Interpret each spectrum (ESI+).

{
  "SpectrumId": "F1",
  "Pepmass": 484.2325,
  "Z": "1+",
  "ms2": [[107.0856,100.0,"C8H11+"],[159.1169,70.9,"C12H15+"],[187.1117,44.7,"C13H15O+"],[376.1389,35.5,"C19H22NO7+"],[262.0711,32.0,"C13H12NO5+"],[452.2067,31.1,"C26H30NO6+"],[172.0883,23.1,"C12H12O+•"],[316.1180,21.0,"C17H18NO5+"],[434.1963,19.7,"C26H28NO5+"],[214.1226,19.2,"C14H16NO+"],[202.1226,17.1,"C13H16NO+"],[344.1129,16.0,"C18H18NO6+"],[264.0868,15.9,"C13H14NO5+"],[185.0961,14.1,"C13H13O+"],[318.1332,12.6,"C17H20NO5+"],[242.1175,12.6,"C15H16NO2+"],[288.1230,12.0,"C16H18NO4+"],[368.1494,11.4,"C21H22NO5+"]]
}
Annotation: Composition C27H34NO7+; not identified further. Retention 4.8 min.

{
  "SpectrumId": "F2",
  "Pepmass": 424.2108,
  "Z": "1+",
  "ms2": [[424.2119,100.0,"C25H30NO5+ precursor"],[162.0551,28.0,"C9H8NO2+"],[230.1176,15.9,"C14H16NO2+"],[107.0856,15.8,"C8H11+"],[184.0605,15.5,"C8H10NO4+"],[290.1382,14.5,"C16H20NO4+"],[159.1169,13.9,"C12H15+"],[316.1180,13.1,"C17H18NO5+"],[187.1117,11.2,"C13H15O+"],[264.0870,11.2,"C13H14NO5+"],[406.2011,11.0,"C25H28NO4+"],[396.2172,10.0,"C24H30NO4+"],[392.1860,9.3,"C24H26NO4+"],[330.1340,8.7,"C18H20NO5+"],[378.2069,7.7,"C24H28NO3+"],[199.1117,6.9,"C14H15O+"],[173.0961,6.7,"C12H13O+"],[318.1336,6.2,"C17H20NO5+"]]
}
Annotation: Tentative composition C25H30NO5+. Retention 4.8 min.

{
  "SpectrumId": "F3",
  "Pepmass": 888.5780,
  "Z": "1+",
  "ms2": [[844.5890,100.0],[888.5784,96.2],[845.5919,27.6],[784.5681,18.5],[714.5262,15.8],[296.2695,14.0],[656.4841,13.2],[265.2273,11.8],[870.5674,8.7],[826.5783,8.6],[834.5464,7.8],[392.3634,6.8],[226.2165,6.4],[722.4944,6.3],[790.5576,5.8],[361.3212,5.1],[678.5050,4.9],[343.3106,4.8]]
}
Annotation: No annotation. Retention 5.2 min.

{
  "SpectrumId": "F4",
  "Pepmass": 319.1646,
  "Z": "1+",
  "ms2": [[162.1278,100.0,"C11H16N+"],[242.1175,70.0,"C15H16NO2+"],[214.1226,64.2,"C14H16NO+"],[158.0449,39.1,"C6H8NO4+"],[260.1281,31.8,"C15H18NO3+"],[130.0499,22.5,"C5H8NO3+"],[188.1070,14.3,"C12H14NO+"],[163.1311,6.6],[218.1177,6.6,"C13H16NO2+"],[243.1210,6.1],[215.1261,4.9],[279.1931,4.7],[231.1491,3.9,"C14H19N2O+"],[106.0651,3.4],[261.1318,3.4],[204.1383,2.5,"C13H18NO+"],[277.1551,2.4,"C15H21N2O3+"]]
}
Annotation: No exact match. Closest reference: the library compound, CC(=O)NC(CC(=O)c1ccccc1N)C(=O)O ([M+H]+ 251.1026), shifted by +68.0626 (+C5H8). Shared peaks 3, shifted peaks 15. Formula C17H22N2O4, [M+H]+. The scaffold is a hypothesis. Retention 5.3 min.

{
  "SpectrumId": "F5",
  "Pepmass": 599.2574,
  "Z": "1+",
  "ms2": [[506.2149,100.0],[538.2410,59.6,"C28H37NNaO8+"],[599.2578,26.8,"C29H40N2NaO10+ precursor"],[507.2184,17.8],[539.2445,12.0],[458.1784,7.9],[414.1521,6.4,"C20H25NNaO7+"],[488.2038,5.1],[523.2422,4.4],[555.2669,4.3,"C28H40N2NaO8+"],[474.1887,4.1],[478.2204,3.7],[159.1168,3.3],[399.1287,3.2],[520.2303,3.2],[291.0839,2.7],[508.2294,2.2],[187.1117,2.1]]
}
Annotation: C29H40N2NaO10+; most likely C29H40N2O10 as [M+Na]+. No structure assigned. Retention 4.9 min.
Ranked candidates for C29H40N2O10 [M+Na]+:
- Geldanamycin B, COC1=C2CC(C)CC(OC)C(O)C(C)C=C(C)C(OC(N)=O)C(OC)C=CC=C(C)C(=O)NC(=C2O)C(=O)C1=O, p=0.08
- COC1=C2CC(C)CC(OC)C(O)C(C)(O)C=C(C)C(OC(N)=O)C(OC)C=CC=C(C)C(=O)NC(=CC1=O)C2=O, p=0.07
- not listed, p=0.85

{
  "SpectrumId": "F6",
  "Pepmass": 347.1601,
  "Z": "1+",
  "ms2": [[242.1175,100.0,"C15H16NO2+"],[162.1277,58.7,"C11H16N+"],[214.1226,50.0,"C14H16NO+"],[158.0448,25.3,"C6H8NO4+"],[260.1281,23.4,"C15H18NO3+"],[216.1019,17.1,"C13H14NO2+"],[130.0499,11.8,"C5H8NO3+"],[243.1209,9.3],[270.1124,9.1,"C16H16NO3+"],[188.1069,7.6,"C12H14NO+"],[218.1176,4.2,"C13H16NO2+"],[215.1261,3.8],[163.1310,3.6],[231.1492,2.5],[261.1316,2.2]]
}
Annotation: C18H23N2O5+; most likely C18H22N2O5 as [M+H]+. No structure assigned. Retention 4.9 min.

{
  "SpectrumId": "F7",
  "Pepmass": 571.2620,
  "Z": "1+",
  "ms2": [[510.2460,100.0,"C27H37NNaO7+"],[511.2491,18.5],[527.2722,17.2,"C27H40N2NaO7+"],[478.2200,15.2],[480.2356,13.2],[313.1697,11.2,"C22H21N2+"],[571.2624,10.7,"C28H40N2NaO9+ precursor"],[351.1467,10.3],[455.1942,9.1],[413.1833,9.0],[430.1835,7.2,"C21H29NNaO7+"],[382.1261,5.8,"C19H21NNaO6+"],[395.1730,5.4],[214.1227,4.0],[187.1118,3.8],[352.1529,3.8],[266.1151,3.5],[335.1517,3.5]]
}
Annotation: C28H40N2NaO9+; most likely C28H40N2O9 as [M+Na]+. No structure assigned. Retention 5.4 min.

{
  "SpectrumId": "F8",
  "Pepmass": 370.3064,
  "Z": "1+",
  "ms2": [[370.3065,100.0,"C20H40N3O3+ precursor"],[308.3060,20.4,"C19H38N3+"],[300.2533,11.2,"C17H34NO3+"],[339.2642,9.8,"C19H35N2O3+"],[296.2697,7.8,"C17H34N3O+"],[238.2529,3.0,"C16H32N+"],[309.3095,2.7],[277.2638,1.8,"C18H33N2+"],[301.2567,1.2],[340.2679,1.2],[265.2274,1.0,"C16H29N2O+"],[282.2424,0.8,"C17H32NO2+"],[264.2322,0.8],[352.2961,0.8],[297.2731,0.7],[321.2540,0.5]]
}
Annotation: C20H40N3O3+; most likely C20H39N3O3 as [M+H]+. No structure assigned. Retention 5.0 min.

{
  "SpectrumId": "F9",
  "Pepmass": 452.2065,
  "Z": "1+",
  "ms2": [[452.2067,100.0,"C26H30NO6+ precursor"],[159.1169,34.6,"C12H15+"],[434.1962,27.1,"C26H28NO5+"],[107.0855,25.2,"C8H11+"],[318.1335,24.1,"C17H20NO5+"],[187.1117,21.0,"C13H15O+"],[344.1128,15.3,"C18H18NO6+"],[185.0961,11.9,"C13H13O+"],[346.1279,10.1,"C18H20NO6+"],[358.1282,9.6,"C19H20NO6+"],[424.2119,9.5,"C25H30NO5+"],[406.2015,9.3,"C25H28NO4+"],[248.0917,9.3,"C13H14NO4+"],[184.0604,8.7,"C8H10NO4+"],[264.0867,8.2,"C13H14NO5+"],[316.1179,8.1,"C17H18NO5+"],[266.1024,8.0,"C13H16NO5+"],[420.1804,7.9,"C25H26NO5+"]]
}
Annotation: Composition C26H30NO6+; not identified further. Retention 4.8 min.

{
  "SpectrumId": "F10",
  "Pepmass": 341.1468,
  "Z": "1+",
  "ms2": [[341.1470,100.0,"C17H22N2NaO4+ precursor"],[281.1260,61.5,"C15H18N2NaO2+"],[188.1070,32.8,"C12H14NO+"],[180.0268,27.8,"C6H7NNaO4+"],[253.1311,27.0,"C14H18N2NaO+"],[231.1492,18.3,"C14H19N2O+"],[296.2700,11.1],[282.1098,9.0,"C15H17NNaO3+"],[209.0787,4.6,"C9H14NaO4+"],[280.2750,4.4],[282.1289,4.2],[141.0545,3.6,"C7H9O3+"],[282.2539,3.5],[123.0803,3.1,"C8H11O+"],[299.1364,3.1,"C15H20N2NaO3+"],[238.2276,3.0],[121.1010,2.9,"C9H13+"],[224.2123,2.7]]
}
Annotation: C17H22N2NaO4+; most likely C17H22N2O4 as [M+Na]+. No structure assigned. Retention 5.2 min.

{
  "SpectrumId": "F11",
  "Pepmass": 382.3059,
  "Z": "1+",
  "ms2": [[382.3063,100.0,"C21H40N3O3+ precursor"],[282.2539,14.7,"C16H32N3O+"],[326.2689,4.3,"C19H36NO3+"],[251.2117,3.0,"C15H27N2O+"],[283.2572,1.4],[365.2799,1.3,"C21H37N2O3+"],[315.2430,1.2,"C20H31N2O+"],[308.2581,1.2,"C19H34NO2+"],[226.2164,0.9,"C14H28NO+"],[290.2475,0.8,"C19H32NO+"],[327.2724,0.6]]
}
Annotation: C21H40N3O3+; most likely C21H39N3O3 as [M+H]+. No structure assigned. Retention 5.3 min.

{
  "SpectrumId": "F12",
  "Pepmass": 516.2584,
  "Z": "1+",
  "ms2": [[159.1169,100.0,"C12H15+"],[187.1117,38.3,"C13H15O+"],[107.0855,32.2,"C8H11+"],[191.1430,30.1,"C13H19O+"],[236.0917,15.8,"C12H14NO4+"],[262.0711,15.3,"C13H12NO5+"],[452.2067,15.3,"C26H30NO6+"],[204.0655,13.6,"C11H10NO3+"],[184.0604,12.7,"C8H10NO4+"],[172.0883,10.5,"C12H12O+•"],[376.1385,10.3,"C19H22NO7+"],[149.0961,10.2,"C10H13O+"],[434.1962,10.0,"C26H28NO5+"],[131.0855,10.0,"C10H11+"],[185.0960,9.9,"C13H13O+"],[159.0805,9.7,"C11H11O+"],[175.1118,9.5,"C12H15O+"],[276.0867,9.1,"C14H14NO5+"]]
}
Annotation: Composition C28H38NO8+; not identified further. Retention 4.8 min.

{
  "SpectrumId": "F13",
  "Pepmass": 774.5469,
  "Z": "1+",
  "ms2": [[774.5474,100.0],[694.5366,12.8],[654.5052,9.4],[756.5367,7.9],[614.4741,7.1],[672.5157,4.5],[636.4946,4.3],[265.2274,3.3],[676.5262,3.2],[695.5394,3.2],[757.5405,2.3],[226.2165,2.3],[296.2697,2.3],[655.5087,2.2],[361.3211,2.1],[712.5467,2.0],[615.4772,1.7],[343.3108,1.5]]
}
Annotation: Unassigned. Retention 5.0 min.

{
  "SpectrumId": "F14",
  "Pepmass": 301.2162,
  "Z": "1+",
  "ms2": [[301.2161,100.0,"C20H29O2+ precursor"],[109.1012,93.2,"C8H13+"],[233.1536,85.9,"C15H21O2+"],[137.0960,56.6,"C9H13O+"],[147.1168,55.0,"C11H15+"],[145.1012,38.9,"C11H13+"],[119.0855,33.3,"C9H11+"],[107.0855,29.5,"C8H11+"],[121.1011,28.5,"C9H13+"],[133.1012,28.5,"C10H13+"],[163.1116,27.1,"C11H15O+"],[191.1427,26.6,"C13H19O+"],[283.2057,26.3,"C20H27O+"],[173.1325,25.0,"C13H17+"],[105.0699,23.9,"C8H9+"],[242.1178,22.4],[201.1635,22.3,"C15H21+"],[159.1168,22.0,"C12H15+"]]
}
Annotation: Composition C20H29O2+; not identified further. Retention 4.7 min.

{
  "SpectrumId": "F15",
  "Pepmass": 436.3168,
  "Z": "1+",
  "ms2": [[436.3171,100.0,"C24H42N3O4+ precursor"],[419.2906,14.5,"C24H39N2O4+"],[380.2795,8.8,"C22H38NO4+"],[405.2750,4.0,"C23H37N2O4+"],[387.2643,3.4,"C23H35N2O3+"],[251.2118,2.5,"C15H27N2O+"],[282.2539,2.1,"C16H32N3O+"],[420.2939,1.9],[168.1020,1.4,"C9H14NO2+"],[265.2275,1.2,"C16H29N2O+"],[362.2689,1.1,"C22H36NO3+"],[381.2827,0.9],[155.0703,0.7,"C8H11O3+"],[226.2168,0.6],[401.2803,0.5]]
}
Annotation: C24H42N3O4+; most likely C24H41N3O4 as [M+H]+. No structure assigned. Retention 5.1 min.

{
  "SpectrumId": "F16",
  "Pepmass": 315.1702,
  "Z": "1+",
  "ms2": [[201.1020,100.0,"C12H13N2O+"],[256.1329,83.4,"C16H18NO2+"],[188.0704,57.8,"C11H10NO2+"],[269.1646,55.3,"C17H21N2O+"],[198.1275,51.8,"C14H16N+"],[205.0970,35.4,"C11H13N2O2+"],[227.1541,30.0,"C15H19N2+"],[229.0970,27.5,"C13H13N2O2+"],[259.1075,27.1,"C14H15N2O3+"],[159.0916,26.7,"C10H11N2+"],[247.1075,24.9,"C13H15N2O3+"],[130.0650,19.1,"C9H8N+"],[255.1490,13.4,"C16H19N2O+"],[187.0865,10.4,"C11H11N2O+"],[170.0599,8.5,"C11H8NO+"],[257.1364,6.7],[297.1595,6.1,"C18H21N2O2+"],[238.1224,6.0,"C16H16NO+"]]
}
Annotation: Composition C18H23N2O3+; not identified further. Retention 5.4 min.

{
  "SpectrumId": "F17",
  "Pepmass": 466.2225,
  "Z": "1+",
  "ms2": [[466.2224,100.0,"C27H32NO6+ precursor"],[434.1961,45.0,"C26H28NO5+"],[262.0710,34.5,"C13H12NO5+"],[350.1386,26.7,"C21H20NO4+"],[368.1492,25.0,"C21H22NO5+"],[406.2014,20.6,"C25H28NO4+"],[416.1858,18.2,"C26H26NO4+"],[159.1169,15.4,"C12H15+"],[322.1437,14.4,"C20H20NO3+"],[251.1430,14.3,"C18H19O+"],[448.2115,13.9,"C27H30NO5+"],[185.0961,13.4,"C13H13O+"],[279.1251,13.3,"C18H17NO2+•"],[388.1905,13.3,"C25H26NO3+"],[374.1754,12.7,"C24H24NO3+"],[316.0815,10.2,"C16H14NO6+"],[214.1225,10.1,"C14H16NO+"],[402.1699,10.1,"C25H24NO4+"]]
}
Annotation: Composition C27H32NO6+; not identified further. Retention 4.8 min.

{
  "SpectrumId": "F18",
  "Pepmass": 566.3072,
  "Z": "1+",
  "ms2": [[190.0862,100.0,"C11H12NO2+"],[130.0651,50.4,"C9H8N+"],[172.0756,48.6,"C11H10NO+"],[187.1117,33.5,"C13H15O+"],[159.1168,19.1,"C12H15+"],[107.0855,12.3,"C8H11+"],[144.0807,11.5,"C10H10N+"],[260.1281,10.0,"C15H18NO3+"],[348.1441,9.1,"C18H22NO6+"],[118.0651,8.2,"C8H8N+"],[191.0895,7.1],[362.1597,6.9,"C19H24NO6+"],[274.1436,5.2,"C16H20NO3+"],[288.1227,4.5,"C16H18NO4+"],[312.1229,4.2],[406.2012,3.7],[173.0790,3.5],[340.1544,3.4]]
}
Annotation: C28H44N3O9+; most likely C28H40N2O9 as [M+NH4]+. No structure assigned. Another ion of the same compound would help confirm this. Retention 5.4 min.

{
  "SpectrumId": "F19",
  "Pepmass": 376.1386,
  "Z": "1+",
  "ms2": [[262.0710,100.0,"C13H12NO5+"],[316.1179,74.5,"C17H18NO5+"],[288.1229,66.0,"C16H18NO4+"],[256.0967,52.7,"C15H14NO3+"],[284.0917,52.0,"C16H14NO4+"],[376.1391,47.0,"C19H22NO7+ precursor"],[270.1124,44.7,"C16H16NO3+"],[232.0605,42.9,"C12H10NO4+"],[312.0866,37.1,"C17H14NO5+"],[298.1073,37.0,"C17H16NO4+"],[326.1023,36.9,"C18H16NO5+"],[264.0867,32.9,"C13H14NO5+"],[191.0703,30.2,"C11H11O3+"],[228.1020,30.2,"C14H14NO2+"],[266.0811,28.3,"C16H12NO3+"],[242.1175,25.4,"C15H16NO2+"],[344.1130,25.4,"C18H18NO6+"],[238.0862,25.3,"C15H12NO2+"]]
}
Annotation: C19H22NO7+; most likely C19H21NO7 as [M+H]+. No structure assigned. Retention 4.8 min.

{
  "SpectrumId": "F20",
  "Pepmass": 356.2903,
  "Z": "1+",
  "ms2": [[356.2908,100.0,"C19H38N3O3+ precursor"],[294.2903,40.9,"C18H36N3+"],[282.2542,5.9,"C16H32N3O+"],[295.2939,3.6],[300.2534,3.1,"C17H34NO3+"],[338.2802,2.7,"C19H36N3O2+"],[238.2527,1.4],[307.2376,1.2],[289.2275,1.1]]
}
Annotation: C19H38N3O3+; most likely C19H37N3O3 as [M+H]+. No structure assigned. Retention 4.9 min.

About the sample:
Organism or sample type: Streptomyces sp.
MS platform: Q Exactive
Extract: methanol
Medium: ISP-2 agar
Time: 14 days
Material: culture extract
Method: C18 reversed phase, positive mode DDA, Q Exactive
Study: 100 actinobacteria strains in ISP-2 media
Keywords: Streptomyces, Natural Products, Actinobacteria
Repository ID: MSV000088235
